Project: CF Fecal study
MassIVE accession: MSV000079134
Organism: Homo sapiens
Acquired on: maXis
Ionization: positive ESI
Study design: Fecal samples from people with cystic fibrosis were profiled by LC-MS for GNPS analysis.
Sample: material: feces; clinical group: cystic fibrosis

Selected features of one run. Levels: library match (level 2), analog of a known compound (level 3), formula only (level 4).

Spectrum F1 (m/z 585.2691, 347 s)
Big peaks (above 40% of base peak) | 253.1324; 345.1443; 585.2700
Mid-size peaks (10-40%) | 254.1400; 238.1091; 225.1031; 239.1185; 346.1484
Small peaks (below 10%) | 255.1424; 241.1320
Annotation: Ion C33H37N4O6+, likely [M+H]+ of C33H36N4O6; structure open. Class: Tetrapyrroles and derivatives.
Peaks: 225.1031: C14H13N2O+; 238.1091: C15H14N2O+•; 239.1185: C15H15N2O+; 241.1320: C15H17N2O+; 253.1324: C16H17N2O+; 254.1400: C13H20NO4+; 345.1443: C18H21N2O5+; 585.2700: C33H37N4O6+ precursor
Possible structures for C33H36N4O6 [M+H]+ (probability): C=CC1=C(C)C(=Cc2[nH]c(Cc3[nH]c(C=C4NC(=O)C(C)=C4CCC(=O)O)c(CCC(=O)O)c3C)c(C)c2C=C)NC1=O 0.07; C=CC1=C(C)C(=O)NC1=Cc1[nH]c(Cc2[nH]c(C=C3NC(=O)C(C)=C3CCC(=O)O)c(CCC(=O)O)c2C)c(C)c1C=C 0.06; C=CC1=C(C)C(=O)NC1=Cc1[nH]c(Cc2[nH]c(C=C3NC(=O)C(C)=C3CCC(=O)O)c(CCC(=O)O)c2C)c(C=C)c1C 0.05; other 0.82

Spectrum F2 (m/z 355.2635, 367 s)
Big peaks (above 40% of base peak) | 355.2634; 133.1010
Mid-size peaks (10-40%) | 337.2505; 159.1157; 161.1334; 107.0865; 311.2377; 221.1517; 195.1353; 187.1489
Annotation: The ion is C24H35O2+. Class: Steroids and steroid derivatives.
Peaks: 133.1010: C10H13+; 159.1157: C12H15+; 161.1334: C12H17+; 187.1489: C14H19+; 311.2377: C22H31O+ (loss of C2H4O); 337.2505: C24H33O+ (loss of H2O); 355.2634: C24H35O2+ precursor
Possible structures for C24H38O4 [M+H-2H2O]+ (probability): 7alpha-hydroxy-3-oxo-5beta-cholan-24-oate, CC(CCC(=O)O)C1CCC2C3C(O)CC4CC(=O)CCC4(C)C3CCC12C 0.15; 6beta-Hydroxy-3-oxo-5beta-cholan-24-oic Acid, CC(CCC(=O)O)C1CCC2C3CC(O)C4CC(=O)CCC4(C)C3CCC12C 0.10; 12alpha-hydroxy-3-oxo-5beta-cholan-24-oate, CC(CCC(=O)O)C1CCC2C3CCC4CC(=O)CCC4(C)C3CC(O)C12C 0.07; CC(CCC(=O)O)C1CCC2C3CCC4CC(O)C(=O)CC4(C)C3CCC12C 0.03; other 0.65

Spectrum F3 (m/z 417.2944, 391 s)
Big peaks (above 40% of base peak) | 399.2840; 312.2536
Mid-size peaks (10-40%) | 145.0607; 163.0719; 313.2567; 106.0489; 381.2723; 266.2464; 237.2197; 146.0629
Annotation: Ion C21H41N2O6+, likely [M+H]+ of C21H40N2O6; structure open. Class: Carboxylic acids and derivatives.
Peaks: 106.0489: C3H8NO3+; 145.0607: C5H9N2O3+; 163.0719: C5H11N2O4+; 237.2197: C16H29O+; 266.2464: C17H32NO+; 312.2536: C18H34NO3+; 381.2723: C21H37N2O4+ (loss of 2 H2O); 399.2840: C21H39N2O5+ (loss of H2O)
Possible structures for C21H40N2O6 [M+H]+ (probability): CCCCCCCCCCCCCC(O)CC(=O)NCC(=O)NC(CO)C(=O)O (in silico) 0.20; CC(C)CCCCCCCCCCC(O)CC(=O)NCC(=O)NC(CO)C(=O)O (in silico) 0.04; other 0.76

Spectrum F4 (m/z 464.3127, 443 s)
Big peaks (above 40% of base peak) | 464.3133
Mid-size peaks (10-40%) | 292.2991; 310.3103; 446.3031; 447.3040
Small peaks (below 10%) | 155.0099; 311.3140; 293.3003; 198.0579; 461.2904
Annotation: C23H46NO6P, [M+H]+: LPE O-18:2 or an isomer (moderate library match). Double-bond position and branching are not determined.
Peaks: 155.0099: C3H8O5P+; 292.2991: C20H38N+; 310.3103: C20H40NO+; 446.3031: C23H45NO5P+ (loss of H2O); 464.3133: C23H47NO6P+ precursor

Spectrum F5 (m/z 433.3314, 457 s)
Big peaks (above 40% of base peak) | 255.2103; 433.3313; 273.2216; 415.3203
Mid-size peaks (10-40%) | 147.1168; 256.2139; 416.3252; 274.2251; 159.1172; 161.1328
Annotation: The ion is C27H45O4+.
Peaks: 147.1168: C11H15+; 159.1172: C12H15+; 161.1328: C12H17+; 255.2103: C19H27+; 273.2216: C19H29O+; 415.3203: C27H43O3+ (loss of H2O); 433.3313: C27H45O4+ precursor

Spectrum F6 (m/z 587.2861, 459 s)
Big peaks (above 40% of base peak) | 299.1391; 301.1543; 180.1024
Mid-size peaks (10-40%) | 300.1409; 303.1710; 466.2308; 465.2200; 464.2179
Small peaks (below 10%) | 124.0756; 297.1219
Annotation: Ion C33H39N4O6+, likely [M+H]+ of C33H38N4O6; structure open. Class: Tetrapyrroles and derivatives.
Peaks: 124.0756: C7H10NO+; 180.1024: C10H14NO2+; 297.1219: C17H17N2O3+; 299.1391: C17H19N2O3+; 301.1543: C17H21N2O3+; 303.1710: C17H23N2O3+; 464.2179: C26H30N3O5+; 466.2308: C26H32N3O5+
Possible structures for C33H38N4O6 [M+H]+ (probability): C=CC1=C(C)C(=Cc2[nH]c(Cc3[nH]c(CC4NC(=O)C(C)=C4C=C)c(C)c3CCC(=O)O)c(CCC(=O)O)c2C)NC1=O 0.44; other 0.56

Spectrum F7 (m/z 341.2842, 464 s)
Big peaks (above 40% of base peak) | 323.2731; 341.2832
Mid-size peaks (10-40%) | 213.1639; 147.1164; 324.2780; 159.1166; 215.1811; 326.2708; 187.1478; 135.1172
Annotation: The ion is C24H37O+. Class: Steroids and steroid derivatives.
Peaks: 135.1172: C10H15+; 147.1164: C11H15+; 159.1166: C12H15+; 187.1478: C14H19+; 213.1639: C16H21+; 323.2731: C24H35+ (loss of H2O); 341.2832: C24H37O+ precursor

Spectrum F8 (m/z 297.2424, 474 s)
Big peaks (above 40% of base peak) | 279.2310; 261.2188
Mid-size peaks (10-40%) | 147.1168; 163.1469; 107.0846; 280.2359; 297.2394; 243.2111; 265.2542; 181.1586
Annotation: Ion C18H33O3+, likely [M+H]+ of C18H32O3; structure open. Class: Fatty Acyls.
Peaks: 107.0846: C8H11+; 147.1168: C11H15+; 181.1586: C12H21O+; 243.2111: C18H27+ (loss of 3 H2O); 279.2310: C18H31O2+ (loss of H2O); 297.2394: C18H33O3+ precursor

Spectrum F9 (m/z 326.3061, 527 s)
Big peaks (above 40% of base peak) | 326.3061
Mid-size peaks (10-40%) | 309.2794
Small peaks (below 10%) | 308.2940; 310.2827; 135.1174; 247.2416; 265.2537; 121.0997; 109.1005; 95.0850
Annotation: The ion is C20H40NO2+.
Peaks: 95.0850: C7H11+; 109.1005: C8H13+; 135.1174: C10H15+; 247.2416: C18H31+ (loss of C2H9NO2); 265.2537: C18H33O+ (loss of C2H7NO); 308.2940: C20H38NO+ (loss of H2O); 309.2794: C20H37O2+ (loss of NH3); 326.3061: C20H40NO2+ precursor

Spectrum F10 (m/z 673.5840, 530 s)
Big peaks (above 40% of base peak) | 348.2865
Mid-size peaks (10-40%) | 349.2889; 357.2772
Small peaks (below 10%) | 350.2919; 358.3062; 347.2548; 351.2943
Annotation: The ion is C40H78N2NaO4+.
Peaks: 347.2548: C20H36NaO3+; 348.2865: C20H39NNaO2+; 358.3062: C22H41NNaO+

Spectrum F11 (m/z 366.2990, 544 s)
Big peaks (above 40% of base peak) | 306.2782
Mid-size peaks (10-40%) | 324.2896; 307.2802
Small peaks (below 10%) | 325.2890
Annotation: Ion C22H40NO3+, likely [M+H]+ of C22H39NO3; structure open.
Peaks: 306.2782: C20H36NO+ (loss of C2H4O2); 324.2896: C20H38NO2+ (loss of C2H2O)
Possible structures for C22H39NO3 [M+H]+ (probability): CCCCCC=CCC=CCCCCCCCC(=O)NCCOC(C)=O (in silico) 0.16; other 0.84

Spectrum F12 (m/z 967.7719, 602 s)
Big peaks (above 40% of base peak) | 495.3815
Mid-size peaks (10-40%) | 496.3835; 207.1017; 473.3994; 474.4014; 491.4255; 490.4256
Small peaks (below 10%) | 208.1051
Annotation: The ion is C62H104NaO6+. Class: Prenol lipids.
Peaks: 207.1017: C12H15O3+; 473.3994: C31H53O3+; 491.4255: C35H55O+

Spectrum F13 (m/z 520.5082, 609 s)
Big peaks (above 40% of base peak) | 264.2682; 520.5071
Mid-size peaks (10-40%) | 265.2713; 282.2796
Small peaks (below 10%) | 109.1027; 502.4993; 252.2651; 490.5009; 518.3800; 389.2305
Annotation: The ion is C34H66NO2+. Class: Sphingolipids.
Peaks: 264.2682: C18H34N+; 282.2796: C18H36NO+; 490.5009: C33H64NO+ (loss of CH2O); 502.4993: C34H64NO+ (loss of H2O); 520.5071: C34H66NO2+ precursor

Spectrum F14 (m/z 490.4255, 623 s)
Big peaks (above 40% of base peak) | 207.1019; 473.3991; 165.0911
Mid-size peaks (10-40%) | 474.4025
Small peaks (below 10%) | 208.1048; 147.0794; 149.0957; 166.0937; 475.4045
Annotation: Tentative: alpha-TOCHOPHERYL ACETATE (C31H52O3, [M+NH4]+), CC(=O)Oc1c(C)c(C)c2c(c1C)CCC(C)(CCCC(C)CCCC(C)CCCC(C)C)O2, or a close isomer. Chain, branch and double-bond positions are not determined. Belongs to Lipids and lipid-like molecules / Prenol lipids.
Peaks: 147.0794: C10H11O+; 149.0957: C10H13O+; 165.0911: C10H13O2+; 207.1019: C12H15O3+

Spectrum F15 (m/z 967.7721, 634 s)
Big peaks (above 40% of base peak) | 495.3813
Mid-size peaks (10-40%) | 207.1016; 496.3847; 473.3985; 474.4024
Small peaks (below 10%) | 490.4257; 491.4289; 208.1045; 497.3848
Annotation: The ion is C62H104NaO6+.
Peaks: 207.1016: C12H15O3+; 491.4289: C28H59O6+

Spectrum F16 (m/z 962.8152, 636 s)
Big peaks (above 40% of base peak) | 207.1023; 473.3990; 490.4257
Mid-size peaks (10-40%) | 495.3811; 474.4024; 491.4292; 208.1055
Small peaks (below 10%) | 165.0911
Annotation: The ion is C62H108NO6+. This ion alone may not settle the call.
Peaks: 165.0911: C10H13O2+; 207.1023: C12H15O3+; 473.3990: C31H53O3+; 490.4257: C31H56NO3+; 495.3811: C33H51O3+

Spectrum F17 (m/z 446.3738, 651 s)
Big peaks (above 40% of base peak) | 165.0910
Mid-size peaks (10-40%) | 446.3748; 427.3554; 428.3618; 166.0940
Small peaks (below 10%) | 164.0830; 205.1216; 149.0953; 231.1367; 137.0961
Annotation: Formula only (level 4): C27H47N3O2, [M+H]+.
Peaks: 137.0961: C9H13O+; 149.0953: C10H13O+; 165.0910: C10H13O2+; 205.1216: C13H17O2+; 427.3554: C27H45N3O+•; 428.3618: C27H46N3O+ (loss of H2O); 446.3748: C27H48N3O2+ precursor

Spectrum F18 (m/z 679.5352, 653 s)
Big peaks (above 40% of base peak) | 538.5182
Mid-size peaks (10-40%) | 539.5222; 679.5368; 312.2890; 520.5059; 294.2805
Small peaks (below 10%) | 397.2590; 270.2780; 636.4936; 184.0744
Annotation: Ion C36H76N2O7P+, likely [M+H]+ of C36H75N2O7P; structure open. Class: Organic phosphoric acids and derivatives.
Peaks: 184.0744: C5H15NO4P+; 270.2780: C17H36NO+; 294.2805: C19H36NO+; 312.2890: C19H38NO2+; 520.5059: C34H66NO2+; 538.5182: C34H68NO3+; 636.4936: C34H71NO7P+ (loss of C2H5N); 679.5368: C36H76N2O7P+ precursor

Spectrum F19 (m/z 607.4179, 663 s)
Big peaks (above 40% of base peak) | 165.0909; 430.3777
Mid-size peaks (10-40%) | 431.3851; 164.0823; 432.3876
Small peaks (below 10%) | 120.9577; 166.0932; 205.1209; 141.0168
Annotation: Ion C35H59O8+, likely [M+H]+ of C35H58O8; structure open. Class: Prenol lipids.
Peaks: 164.0823: C10H12O2+•; 165.0909: C10H13O2+; 205.1209: C13H17O2+; 430.3777: C29H50O2+•
Possible structures for C35H58O8 [M+H]+ (probability): Cc1c(C)c2c(c(C)c1OC1OC(C(=O)O)C(O)C(O)C1O)CCC(C)(CCCC(C)CCCC(C)CCCC(C)C)O2 (in silico) 0.19; other 0.81

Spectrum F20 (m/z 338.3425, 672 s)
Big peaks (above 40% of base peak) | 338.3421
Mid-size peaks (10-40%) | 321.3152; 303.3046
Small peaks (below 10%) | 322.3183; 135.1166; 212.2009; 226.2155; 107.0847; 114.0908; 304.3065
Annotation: [M+H]+ of C22H43NO. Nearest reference: FA 22:1 amide; the fit is partial. (fatty acid amide).
Peaks: 114.0908: C6H12NO+; 135.1166: C10H15+; 212.2009: C13H26NO+; 226.2155: C14H28NO+; 303.3046: C22H39+ (loss of H2O + NH3); 321.3152: C22H41O+ (loss of NH3); 338.3421: C22H44NO+ precursor

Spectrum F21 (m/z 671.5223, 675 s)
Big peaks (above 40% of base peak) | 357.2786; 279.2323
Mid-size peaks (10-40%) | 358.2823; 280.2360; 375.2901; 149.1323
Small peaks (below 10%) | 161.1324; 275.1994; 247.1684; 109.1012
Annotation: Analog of *OC1CCC2(C)C(C1)CC(O)C1C2CC(O)C2(C)C(C(C)CCC(=O)O)CCC12 with * = one 18:3 acyl chain; mass difference +2.0157, +H2. Likely C42H70O6, observed as [M+H]+. Most simply two more hydrogens (a reduced form), position undetermined. The link is tentative.
Peaks: 149.1323: C11H17+; 161.1324: C12H17+; 247.1684: C16H23O2+; 275.1994: C18H27O2+; 279.2323: C18H31O2+; 357.2786: C24H37O2+; 375.2901: C24H39O3+

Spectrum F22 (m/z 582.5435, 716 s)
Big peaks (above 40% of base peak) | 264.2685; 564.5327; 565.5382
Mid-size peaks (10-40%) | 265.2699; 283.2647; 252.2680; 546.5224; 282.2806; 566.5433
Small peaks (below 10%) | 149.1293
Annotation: Ion C36H72NO4+, likely [M+H]+ of C36H71NO4; structure open.
Peaks: 252.2680: C17H34N+; 264.2685: C18H34N+; 282.2806: C18H36NO+; 283.2647: C18H35O2+; 546.5224: C36H68NO2+ (loss of 2 H2O); 564.5327: C36H70NO3+ (loss of H2O)

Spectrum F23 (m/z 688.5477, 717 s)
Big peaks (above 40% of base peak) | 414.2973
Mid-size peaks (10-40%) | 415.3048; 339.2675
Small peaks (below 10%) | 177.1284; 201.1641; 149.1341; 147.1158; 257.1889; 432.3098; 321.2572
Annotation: The ion is C42H74NO6+. Class: Steroids and steroid derivatives.
Peaks: 147.1158: C11H15+; 177.1284: C12H17O+; 201.1641: C15H21+; 257.1889: C18H25O+; 321.2572: C24H33+; 339.2675: C24H35O+; 415.3048: C23H43O6+; 432.3098: C26H42NO4+

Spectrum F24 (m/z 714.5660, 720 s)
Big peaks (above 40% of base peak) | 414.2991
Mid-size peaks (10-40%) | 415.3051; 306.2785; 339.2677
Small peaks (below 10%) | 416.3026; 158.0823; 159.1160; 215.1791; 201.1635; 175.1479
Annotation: Ion C44H76NO6+, likely [M+H]+ of C44H75NO6; structure open. Class: Steroids and steroid derivatives.
Peaks: 159.1160: C12H15+; 175.1479: C13H19+; 201.1635: C15H21+; 215.1791: C16H23+; 306.2785: C20H36NO+; 339.2677: C24H35O+; 414.2991: C26H40NO3+
Possible structures for C44H75NO6 [M+H]+ (probability): CCCCCCCCC=CCCCCCCCC(=O)OC1CCC2(C)C(CCC3C2CC(O)C2(C)C(C(C)CCC(=O)NCC(=O)O)CCC32)C1 (in silico) 0.10; CCCCCCCCC=CCCCCCCCC(=O)OC1CC2C(CCC3CC(O)CCC32C)C2CCC(C(C)CCC(=O)NCC(=O)O)C12C (in silico) 0.03; other 0.87

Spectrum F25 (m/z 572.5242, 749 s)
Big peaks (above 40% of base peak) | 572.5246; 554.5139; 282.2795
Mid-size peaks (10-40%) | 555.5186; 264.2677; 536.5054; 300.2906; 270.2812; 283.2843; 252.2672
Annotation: Ion C34H70NO5+, likely [M+H]+ of C34H69NO5; structure open.
Peaks: 252.2672: C17H34N+; 264.2677: C18H34N+; 282.2795: C18H36NO+; 300.2906: C18H38NO2+; 536.5054: C34H66NO3+ (loss of 2 H2O); 554.5139: C34H68NO4+ (loss of H2O); 572.5246: C34H70NO5+ precursor

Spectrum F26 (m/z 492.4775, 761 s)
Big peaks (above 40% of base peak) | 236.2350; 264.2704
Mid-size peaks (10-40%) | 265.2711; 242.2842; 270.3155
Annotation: Lipid: Cer 32:1;O2 (C32H63NO3, [M+H-H2O]+).
Peaks: 242.2842: C16H36N+; 270.3155: C18H40N+

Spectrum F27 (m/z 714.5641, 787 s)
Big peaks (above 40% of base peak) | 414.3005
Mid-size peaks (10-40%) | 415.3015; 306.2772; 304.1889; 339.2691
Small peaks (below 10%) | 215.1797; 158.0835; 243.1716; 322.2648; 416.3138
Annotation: Ion C44H76NO6+, likely [M+H]+ of C44H75NO6; structure open.
Peaks: 215.1797: C16H23+; 304.1889: C18H26NO3+; 306.2772: C20H36NO+; 339.2691: C24H35O+; 414.3005: C26H40NO3+; 416.3138: C26H42NO3+
Possible structures for C44H75NO6 [M+H]+ (probability): CCCCCCCCC=CCCCCCCCC(=O)OC1CCC2(C)C(CCC3C2CC(O)C2(C)C(C(C)CCC(=O)NCC(=O)O)CCC32)C1 (in silico) 0.10; CCCCCCCCC=CCCCCCCCC(=O)OC1CC2C(CCC3CC(O)CCC32C)C2CCC(C(C)CCC(=O)NCC(=O)O)C12C (in silico) 0.03; other 0.87

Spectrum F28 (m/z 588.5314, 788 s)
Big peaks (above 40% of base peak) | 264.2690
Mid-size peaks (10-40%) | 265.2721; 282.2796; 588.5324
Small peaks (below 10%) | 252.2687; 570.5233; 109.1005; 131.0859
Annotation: Ion C38H70NO3+, likely [M+H]+ of C38H69NO3; structure open. Class: Sphingolipids.
Peaks: 109.1005: C8H13+; 131.0859: C10H11+; 252.2687: C17H34N+; 264.2690: C18H34N+; 282.2796: C18H36NO+; 570.5233: C38H68NO2+ (loss of H2O); 588.5324: C38H70NO3+ precursor

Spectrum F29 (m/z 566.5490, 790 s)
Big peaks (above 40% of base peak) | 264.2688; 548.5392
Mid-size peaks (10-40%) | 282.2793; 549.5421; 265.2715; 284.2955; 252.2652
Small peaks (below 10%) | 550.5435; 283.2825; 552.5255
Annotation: Level 3: Cer 18:1;O2/18:0 | C36H71NO3 | [M+H]+. Double-bond positions are not determined.
Peaks: 264.2688: C18H34N+; 282.2793: C18H36NO+; 284.2955: C18H38NO+; 548.5392: C36H70NO2+ (loss of H2O)

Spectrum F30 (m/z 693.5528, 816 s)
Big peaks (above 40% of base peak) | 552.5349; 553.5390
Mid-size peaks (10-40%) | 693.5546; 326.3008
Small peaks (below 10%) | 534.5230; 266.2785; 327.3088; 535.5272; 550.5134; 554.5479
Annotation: [M+H]+ of PE-Cer 35:0;O3, C37H77N2O7P.
Peaks: 534.5230: C35H68NO2+; 552.5349: C35H70NO3+; 554.5479: C35H72NO3+; 693.5546: C37H78N2O7P+ precursor
